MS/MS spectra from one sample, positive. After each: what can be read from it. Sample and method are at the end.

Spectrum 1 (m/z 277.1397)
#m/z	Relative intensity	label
60.0446	97	C2H6NO+
71.9293	95
72.0807	173	C4H10N+
74.0601	88	C3H8NO+
82.0651	273	C5H8N+
83.0604	299	C4H7N2+
84.0445	195	C4H6NO+
86.0602	162	C4H8NO+
86.0964	399	C5H12N+
109.0762	260	C6H9N2+
110.0601	999	C6H8NO+
125.0711	665	C6H9N2O+
127.0867	496	C6H11N2O+
131.0815	94	C5H11N2O2+
151.0865	215	C8H11N2O+
152.0707	287	C8H10NO2+
169.0971	257	C8H13N2O2+
182.0815	100	C9H12NO3+ (loss of C2H9NO3)
197.0922	605	C9H13N2O3+ (loss of C2H8O3)
199.1074	306	C9H15N2O3+ (loss of C2H6O3)
241.1184	936	C11H17N2O4+ (loss of 2 H2O)
259.1288	113	C11H19N2O5+ (loss of H2O)
ID: Likely formula C11H20N2O6 ([M+H]+, ion C11H21N2O6+). Confidence 0.97. RT 68 s.
Structure candidates for C11H20N2O6 [M+H]+, most likely first: CC(=O)NC1C(O)OC(C)C(NC(=O)C(C)O)C1O (in silico) (13%) | CC(=O)NC1C(O)C(C)OC(O)C1NC(=O)C(C)O (in silico) (5%) | other (82%)

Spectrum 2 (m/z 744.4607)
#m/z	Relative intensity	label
56.0497	80	C3H6N+
70.0652	281	C4H8N+
74.0599	127	C3H8NO+
83.0604	65	C4H7N2+
84.0444	183	C4H6NO+
84.0808	316	C5H10N+
86.0964	999	C5H12N+
101.0710	113	C4H9N2O+
110.0713	78	C5H8N3+
129.0659	76	C5H9N2O2+
129.1022	209	C6H13N2O+
145.0970	81	C6H13N2O2+
155.0818	79	C7H11N2O2+
157.1339	179	C8H17N2O+
173.0920	84	C7H13N2O3+
185.1284	193	C9H17N2O2+
226.1186	80	C10H16N3O3+
258.1448	62	C11H20N3O4+
268.1660	133	C13H22N3O3+
275.1714	62	C11H23N4O4+
286.1762	70	C13H24N3O4+
744.4630	621	precursor
ID: Composition C33H62N9O10+; not identified further. Likely class: Polypeptides. Confidence 0.95. RT 201 s.

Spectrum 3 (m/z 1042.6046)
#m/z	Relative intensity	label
55.0546	92	C4H7+
70.0651	999	C4H8N+
72.0809	406	C4H10N+
84.0445	95	C4H6NO+
84.0808	103	C5H10N+
86.0963	325	C5H12N+
112.0870	61	C5H10N3+
115.0869	48	C5H11N2O+
116.0710	74	C5H10NO2+
120.0807	605	C8H10N+
143.1180	134	C7H15N2O+
157.0977	184	C7H13N2O2+
165.8816	48
167.0824	112	C8H11N2O2+
171.1138	84	C8H15N2O2+
185.0928	180	C8H13N2O3+
245.1292	56	C14H17N2O2+
280.1653	64	C14H22N3O3+
314.1519	67
462.4463	50
488.0424	54
1042.5946	143	precursor
ID: Composition C49H80N13O12+; not identified further. Likely class: Polypeptides. Confidence 0.91. RT 257 s.

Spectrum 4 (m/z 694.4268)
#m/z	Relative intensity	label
56.0498	51	C3H6N+
70.0651	286	C4H8N+
72.0807	116	C4H10N+
83.0602	100	C4H7N2+
84.0443	112	C4H6NO+
84.0806	155	C5H10N+
86.0964	537	C5H12N+
95.0602	75	C5H7N2+
110.0713	999	C5H8N3+
120.0808	118	C8H10N+
129.1024	62	C6H13N2O+
178.1342	227	C10H16N3+
214.1551	52	C10H20N3O2+
223.1550	218
242.1507	51	C11H20N3O3+
251.1501	209	C12H19N4O2+
344.1714	51
361.1978	190
379.2091	73	C17H27N6O4+
492.2946	91
563.3299	95	C26H43N8O6+
694.4248	428	precursor
ID: Likely formula C32H55N9O8 ([M+H]+, ion C32H56N9O8+). Confidence 0.90. RT 254 s.

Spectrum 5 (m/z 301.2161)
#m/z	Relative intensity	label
79.0544	113	C6H7+
81.0698	86	C6H9+
91.0541	229	C7H7+
91.0623	202
93.0697	147	C7H9+
105.0698	184	C8H9+
117.0702	133	C9H9+
119.0849	123	C9H11+
121.1006	95	C9H13+
129.0699	195	C10H9+
131.0852	239	C10H11+
143.0852	201	C11H11+
157.1012	176	C12H13+
167.0852	89
171.1167	144	C13H15+
181.1013	93
185.0952	106	C13H13O+
199.1125	142	C14H15O+
217.1594	88	C15H21O+ (loss of C5H8O)
283.1424	96
283.2057	240	C20H27O+ (loss of H2O)
301.2164	999	precursor
ID: Composition C20H29O2+; not identified further. Confidence 1.00. RT 338 s.

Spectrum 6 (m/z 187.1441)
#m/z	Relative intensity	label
55.9347	149
69.0700	145	C5H9+
72.9372	48
84.0808	455	C5H10N+
86.0964	999	C5H12N+
87.0996	42
90.9477	74
105.9349	42
113.9637	36
118.9427	23
118.9672	47
119.9752	46
123.9454	57
128.9508	43
129.1023	183	C6H13N2O+ (loss of C3H6O)
130.0864	230	C6H12NO2+ (loss of C3H7N)
136.9534	31
146.9615	51
147.1129	240	C6H15N2O2+ (loss of C3H4)
153.9560	31
163.9402	63
181.9510	81
ID: Composition C9H19N2O2+; not identified further. Possibly formed in the source. Confidence 0.93. RT 84 s.

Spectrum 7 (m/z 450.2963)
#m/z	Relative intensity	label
55.0545	143
56.0498	62	C3H6N+
67.0543	211	C5H7+
69.0700	135	C5H9+
79.0540	69	C6H7+
81.0698	292	C6H9+
82.0651	86	C5H8N+
83.0856	85	C6H11+
84.0808	310	C5H10N+
93.0696	95	C7H9+
95.0855	164	C7H11+
98.9840	163	H4O4P+
135.1004	60
142.0253	78
173.0211	77
227.0824	68
278.2833	779	C19H36N+
294.2770	62
296.2944	580	C19H38NO+
432.2861	508
446.7144	78
450.2970	999	precursor
ID: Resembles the [M+H]+ spectrum of LPE O-18:2 (m/z 464.3136); the precursor differs by -CH2. Formula C22H44NO6P, [M+H]+. The link is tentative. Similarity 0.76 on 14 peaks. RT 455 s.

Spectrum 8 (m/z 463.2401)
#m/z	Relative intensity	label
56.0498	195	C3H6N+
70.0652	631	C4H8N+
72.0808	223	C4H10N+
74.0600	497	C3H8NO+
84.0444	559	C4H6NO+
84.0807	403	C5H10N+
86.0963	988	C5H12N+
101.0708	267	C4H9N2O+
102.0551	261	C4H8NO2+
110.0713	632	C5H8N3+
120.0655	352	C4H10NO3+
129.1026	177	C6H13N2O+
130.0499	124	C5H8NO3+
142.1226	160	C8H16NO+
187.1442	999	C9H19N2O2+
213.0867	213	C9H13N2O4+
215.1393	499	C10H19N2O3+
231.0981	795	C9H15N2O5+
231.1212	104
249.1087	316	C9H17N2O6+
344.1805	104	C15H26N3O6+
406.6980	112
ID: Likely formula C19H34N4O9 ([M+H]+, ion C19H35N4O9+). Likely class: Polypeptides. Confidence 0.97. RT 182 s.
Structure candidates for C19H34N4O9 [M+H]+, most likely first: CC(C)CC(NC(=O)C(N)C(C)O)C(=O)NC(CCC(=O)O)C(=O)NC(C(=O)O)C(C)O (in silico) (8%) | CCC(C)C(NC(=O)C(N)C(C)O)C(=O)NC(CCC(=O)O)C(=O)NC(C(=O)O)C(C)O (in silico) (6%) | other (86%)

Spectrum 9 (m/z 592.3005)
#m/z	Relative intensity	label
60.0446	73	C2H6NO+
69.0700	49	C5H9+
70.0651	353	C4H8N+
72.0807	141	C4H10N+
84.0444	121	C4H6NO+
84.0807	165	C5H10N+
86.0964	999	C5H12N+
102.0552	87	C4H8NO2+
104.0529	85	C4H10NS+
110.0714	87	C5H8N3+
120.0806	90	C8H10N+
129.1023	110	C6H13N2O+
136.0755	59	C8H10NO+
150.0581	110	C5H12NO2S+
154.0498	49	C7H8NO3+
189.0867	110	C7H13N2O4+
199.1809	121	C11H23N2O+
217.0820	176	C8H13N2O5+
227.1750	113	C12H23N2O2+
261.0901	58
366.1310	66
592.3004	45	precursor
ID: Likely formula C25H45N5O9S ([M+H]+, ion C25H46N5O9S+). Likely class: Polypeptides. Confidence 0.97. RT 236 s.

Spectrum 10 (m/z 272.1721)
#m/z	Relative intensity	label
56.0497	31	C3H6N+
57.0701	38
60.0559	108
66.8916	35
70.0651	999	C4H8N+
72.0808	140	C4H10N+
84.0809	188	C5H10N+
86.0962	174	C5H12N+
91.0620	35
112.0869	50	C5H10N3+
115.0868	55	C5H11N2O+
116.0706	202	C5H10NO2+
120.0808	130	C8H10N+
128.1066	57
129.1026	70	C6H13N2O+
140.0820	56	C6H10N3O+
147.1130	44	C6H15N2O2+
158.0922	90	C6H12N3O2+
175.1190	388	C6H15N4O2+ (loss of C5H7NO)
185.1042	38	C7H13N4O2+ (loss of C4H9NO)
226.0706	48
272.1717	643	precursor
ID: Level 3: related to the [M+H]+ ion of isoleucylarginine, CCC(C)C(N)C(=O)NC(CCCN=C(N)N)C(=O)O, with -CH4 (-16.0313 Da). So [M+H]+ of C11H21N5O3. The link is tentative. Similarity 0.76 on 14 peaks. RT 192 s.

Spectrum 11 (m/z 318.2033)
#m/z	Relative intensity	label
55.0545	48	C4H7+
60.0446	364	C2H6NO+
69.0700	56	C5H9+
70.0652	64	C4H8N+
72.0808	719	C4H10N+
83.0856	28
84.0809	41	C5H10N+
85.0285	50
86.0964	827	C5H12N+
87.0553	198	C3H7N2O+
96.0808	26
110.0713	28	C5H8N3+
114.0663	48
114.0915	186
118.0861	41	C5H12NO2+
120.0809	66
128.1069	99	C7H14NO+
132.1022	96	C6H14NO2+
159.1128	999	C7H15N2O2+
173.1285	697	C8H17N2O2+
187.1077	458	C8H15N2O3+
201.1234	301	C9H17N2O3+
ID: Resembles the [M+H]+ spectrum of Ser-Ile (CCC(C)C(NC(=O)C(N)CO)C(=O)O, m/z 219.1339); the precursor differs by +C5H9NO. So [M+H]+ of C14H27N3O5. The scaffold is a hypothesis. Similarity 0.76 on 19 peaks. RT 214 s.

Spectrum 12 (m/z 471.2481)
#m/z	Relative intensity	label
55.0546	70	C4H7+
67.0544	128	C5H7+
69.0701	68	C5H9+
81.0698	139	C6H9+
95.0857	136	C7H11+
134.9819	164	CH5NaO4P+
254.1966	44
337.2736	74	C21H37O3+
439.2201	54
471.2484	999	precursor
ID: Likely formula C22H41O7P ([M+Na]+, ion C22H41NaO7P+). Likely class: Glycerophospholipids. Confidence 0.94. RT 547 s.
Structure candidates for C22H41O7P [M+Na]+, most likely first: CCCCCC=CCC=CCCCCCCCC(=O)OCC(O)COP(=O)(O)OC (56%) | CCCCCC=CCC=CCCCCCCCC(=O)OC(CO)COP(=O)(O)OC (in silico) (4%) | other (40%)

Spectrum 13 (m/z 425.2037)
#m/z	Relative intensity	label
55.0545	85	C4H7+
60.0446	149	C2H6NO+
70.0652	422	C4H8N+
72.0808	999	C4H10N+
74.0603	51	C3H8NO+
84.0444	69	C4H6NO+
84.0807	109	C5H10N+
86.0962	78	C5H12N+
87.0553	192	C3H7N2O+
91.0544	52	C7H7+
110.0717	65	C5H8N3+
119.0496	47	C8H7O+
120.0808	232	C8H10N+
121.0846	64
129.1027	59	C6H13N2O+
136.0758	701	C8H10NO+
160.0757	173	C10H10NO+
175.1077	372	C7H15N2O3+
178.0863	202	C10H12NO2+
223.1077	870	C11H15N2O3+
251.1024	467	C12H15N2O4+
350.1682	72
ID: Likely formula C19H28N4O7 ([M+H]+, ion C19H29N4O7+). Likely class: Polypeptides. Confidence 0.97. RT 181 s.
Structure candidates for C19H28N4O7 [M+H]+, most likely first: CC(C)C(NC(=O)C(Cc1ccc(O)cc1)NC(=O)C(N)CO)C(=O)NCC(=O)O (in silico) (20%) | other (80%)

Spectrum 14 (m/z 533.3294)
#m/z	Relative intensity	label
55.0545	65	C4H7+
60.0445	152	C2H6NO+
70.0651	55	C4H8N+
72.0808	693	C4H10N+
84.0807	540	C5H10N+
86.0964	534	C5H12N+
87.0552	86	C3H7N2O+
101.1070	44	C5H13N2+
110.0713	40	C5H8N3+
129.1023	389	C6H13N2O+
130.0865	240	C6H12NO2+
132.0806	66	C9H10N+
147.1131	186	C6H15N2O2+
159.0917	181	C10H11N2+
173.1285	815	C8H17N2O2+
187.1082	52	C8H15N2O3+
201.1237	270	C9H17N2O3+
216.1341	69	C9H18N3O3+
234.1448	299	C9H20N3O4+
300.1919	49	C14H26N3O4+
333.2131	97	C14H29N4O5+
533.3325	999	precursor
ID: Likely formula C23H44N6O8 ([M+H]+, ion C23H45N6O8+). Likely class: Polypeptides. Confidence 0.97. RT 173 s.

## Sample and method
Species: Mus musculus
MS platform: Q Exactive
Preparation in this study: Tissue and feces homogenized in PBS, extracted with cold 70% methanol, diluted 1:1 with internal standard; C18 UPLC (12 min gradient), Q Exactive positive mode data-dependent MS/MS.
Material: cecum
Extract: 70% methanol
Data set: BAAT knockout mouse metabolome
